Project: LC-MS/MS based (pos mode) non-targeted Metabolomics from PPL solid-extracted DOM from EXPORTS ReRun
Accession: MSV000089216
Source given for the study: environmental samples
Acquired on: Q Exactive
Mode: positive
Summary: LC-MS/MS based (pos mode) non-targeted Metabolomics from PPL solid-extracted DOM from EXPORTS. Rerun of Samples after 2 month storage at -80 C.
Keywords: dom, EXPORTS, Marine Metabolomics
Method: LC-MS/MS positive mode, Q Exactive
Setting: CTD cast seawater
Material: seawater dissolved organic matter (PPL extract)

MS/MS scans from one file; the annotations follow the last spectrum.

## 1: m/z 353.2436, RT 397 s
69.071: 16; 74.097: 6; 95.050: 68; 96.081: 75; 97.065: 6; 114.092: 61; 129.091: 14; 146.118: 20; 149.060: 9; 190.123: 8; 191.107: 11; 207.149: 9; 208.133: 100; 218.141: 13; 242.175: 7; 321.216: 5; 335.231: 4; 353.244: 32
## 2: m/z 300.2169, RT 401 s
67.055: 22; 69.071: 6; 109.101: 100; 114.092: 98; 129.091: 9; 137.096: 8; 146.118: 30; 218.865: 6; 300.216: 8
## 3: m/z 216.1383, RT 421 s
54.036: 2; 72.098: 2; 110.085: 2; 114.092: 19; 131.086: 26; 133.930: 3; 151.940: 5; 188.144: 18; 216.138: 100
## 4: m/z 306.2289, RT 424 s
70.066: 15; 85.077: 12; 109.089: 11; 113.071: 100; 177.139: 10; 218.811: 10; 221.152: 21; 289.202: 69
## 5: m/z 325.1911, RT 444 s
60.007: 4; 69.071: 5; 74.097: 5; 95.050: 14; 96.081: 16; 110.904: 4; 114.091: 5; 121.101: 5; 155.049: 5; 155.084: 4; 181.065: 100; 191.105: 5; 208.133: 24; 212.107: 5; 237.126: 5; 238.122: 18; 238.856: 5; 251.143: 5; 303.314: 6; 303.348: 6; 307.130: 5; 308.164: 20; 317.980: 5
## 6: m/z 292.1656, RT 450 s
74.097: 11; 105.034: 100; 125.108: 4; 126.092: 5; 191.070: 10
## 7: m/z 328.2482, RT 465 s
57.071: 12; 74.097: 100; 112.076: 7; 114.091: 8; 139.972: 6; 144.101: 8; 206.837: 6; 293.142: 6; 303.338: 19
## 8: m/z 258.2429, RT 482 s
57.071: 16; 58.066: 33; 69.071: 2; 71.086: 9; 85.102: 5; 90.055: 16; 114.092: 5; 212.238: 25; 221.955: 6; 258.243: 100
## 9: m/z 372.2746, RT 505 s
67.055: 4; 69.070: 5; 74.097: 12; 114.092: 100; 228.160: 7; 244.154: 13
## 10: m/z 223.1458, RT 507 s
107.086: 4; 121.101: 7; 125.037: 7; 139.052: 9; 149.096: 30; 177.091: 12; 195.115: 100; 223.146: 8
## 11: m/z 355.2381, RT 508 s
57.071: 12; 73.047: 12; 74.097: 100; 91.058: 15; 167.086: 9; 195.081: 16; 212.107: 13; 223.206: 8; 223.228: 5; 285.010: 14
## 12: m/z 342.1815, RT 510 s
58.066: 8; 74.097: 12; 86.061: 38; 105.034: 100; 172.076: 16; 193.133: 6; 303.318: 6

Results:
1 (353.2436): Composition C19H33N2O4+; not identified further. Class: Fatty Acyls.
Peaks: 353.244 C19H33N2O4+ precursor | 218.141 C13H18N2O+• | 208.133 C12H18NO2+ (loss of C7H15NO2) | 207.149 C12H19N2O+ (loss of C7H14O3) | 191.107 C12H15O2+ (loss of C7H18N2O2) | 190.123 C12H16NO+ (loss of C7H17NO3) | 149.060 C9H9O2+ | 146.118 C7H16NO2+ | 129.091 C7H13O2+ | 114.092 C6H12NO+ | 97.065 C6H9O+ | 96.081 C6H10N+ | 95.050 C6H7O+ | 74.097 C4H12N+ | 69.071 C5H9+
2 (300.2169): Composition C16H30NO4+; not identified further.
Peaks: 300.216 C16H30NO4+ precursor | 146.118 C7H16NO2+ (loss of C9H14O2) | 137.096 C9H13O+ (loss of C7H17NO3) | 129.091 C7H13O2+ (loss of C9H17NO2) | 114.092 C6H12NO+ (loss of C10H18O3) | 109.101 C8H13+ (loss of C8H17NO4) | 69.071 C5H9+ | 67.055 C5H7+
3 (216.1383): Composition C14H18NO+; not identified further.
Peaks: 216.138 C14H18NO+ precursor | 188.144 C13H18N+ (loss of CO) | 131.086 C10H11+ (loss of C4H7NO) | 114.092 C6H12NO+ (loss of C8H6)
4 (306.2289): Ion formula probably C16H28N5O+.
Peaks: 289.202 C16H25N4O+ (loss of NH3) | 221.152 C12H19N3O+• | 177.139 C11H17N2+ (loss of C5H11N3O) | 113.071 C5H9N2O+ (loss of C11H19N3) | 85.077 C4H9N2+ | 70.066 C4H8N+
5 (325.1911): Composition C20H25N2O2+; not identified further.
Peaks: 308.164 C20H22NO2+ (loss of NH3) | 212.107 C14H14NO+ (loss of C6H11NO) | 208.133 C12H18NO2+ (loss of C8H7N) | 181.065 C13H9O+ (loss of C7H16N2O) | 155.049 C11H7O+ (loss of C9H18N2O) | 121.101 C9H13+ | 114.091 C6H12NO+ | 96.081 C6H10N+ | 95.050 C6H7O+ | 74.097 C4H12N+ | 69.071 C5H9+ | 60.007 CH2NO2+
6 (292.1656): Ion formula probably C15H22N3O3+.
Peaks: 191.070 C11H11O3+ (loss of C4H11N3) | 126.092 C7H12NO+ (loss of C8H10N2O2) | 125.108 C7H13N2+ (loss of C8H9NO3) | 105.034 C7H5O+ (loss of C8H17N3O2) | 74.097 C4H12N+
7 (328.2482): Composition C18H34NO4+; not identified further.
Peaks: 114.091 C6H12NO+ | 112.076 C6H10NO+ | 74.097 C4H12N+ | 57.071 C4H9+
8 (258.2429): Likely formula C15H31NO2 ([M+H]+, ion C15H32NO2+).
Peaks: 258.243 C15H32NO2+ precursor | 212.238 C14H30N+ (loss of CH2O2) | 114.092 C6H12NO+ (loss of C9H20O) | 90.055 C3H8NO2+ (loss of C12H24) | 85.102 C6H13+ (loss of C9H19NO2) | 71.086 C5H11+ (loss of C10H21NO2) | 69.071 C5H9+ (loss of C10H23NO2) | 58.066 C3H8N+ | 57.071 C4H9+
Candidates for C15H31NO2 [M+H]+, with the chance of each: N-Dodecylsarcosinate, CCCCCCCCCCCCN(C)CC(=O)O: 33% | something else: 67%
9 (372.2746): Composition C20H38NO5+; not identified further. Class: Fatty Acyls.
Peaks: 244.154 C12H22NO4+ (loss of C8H16O) | 228.160 C12H22NO3+ (loss of C8H16O2) | 114.092 C6H12NO+ | 74.097 C4H12N+ | 69.070 C5H9+ | 67.055 C5H7+
10 (223.1458): Likely formula C10H23O3P ([M+H]+, ion C10H24O3P+). Class: Organic phosphonic acids and derivatives.
Peaks: 223.146 C10H24O3P+ precursor | 195.115 C8H20O3P+ (loss of C2H4) | 139.052 C4H12O3P+ (loss of C6H12) | 125.037 C3H10O3P+ (loss of C7H14) | 121.101 C9H13+ (loss of CH11O3P) | 107.086 C8H11+ (loss of C2H13O3P)
Candidates for C10H23O3P [M+H]+, with the chance of each: ethoxy(octyl)phosphinic acid, CCCCCCCCP(=O)(O)OCC: 34% | something else: 66%
11 (355.2381): Composition C22H31N2O2+; not identified further.
Peaks: 223.206 C15H27O+ (loss of C7H4N2O) | 212.107 C14H14NO+ (loss of C8H17NO) | 195.081 C14H11O+ (loss of C8H20N2O) | 167.086 C13H11+ (loss of C9H20N2O2) | 74.097 C4H12N+ | 57.071 C4H9+
12 (342.1815): Formula only (level 4): C19H23N3O3, [M+H]+.
Peaks: 193.133 C11H17N2O+ (loss of C8H7NO2) | 172.076 C11H10NO+ (loss of C8H14N2O2) | 105.034 C7H5O+ | 86.061 C4H8NO+ | 74.097 C4H12N+ | 58.066 C3H8N+
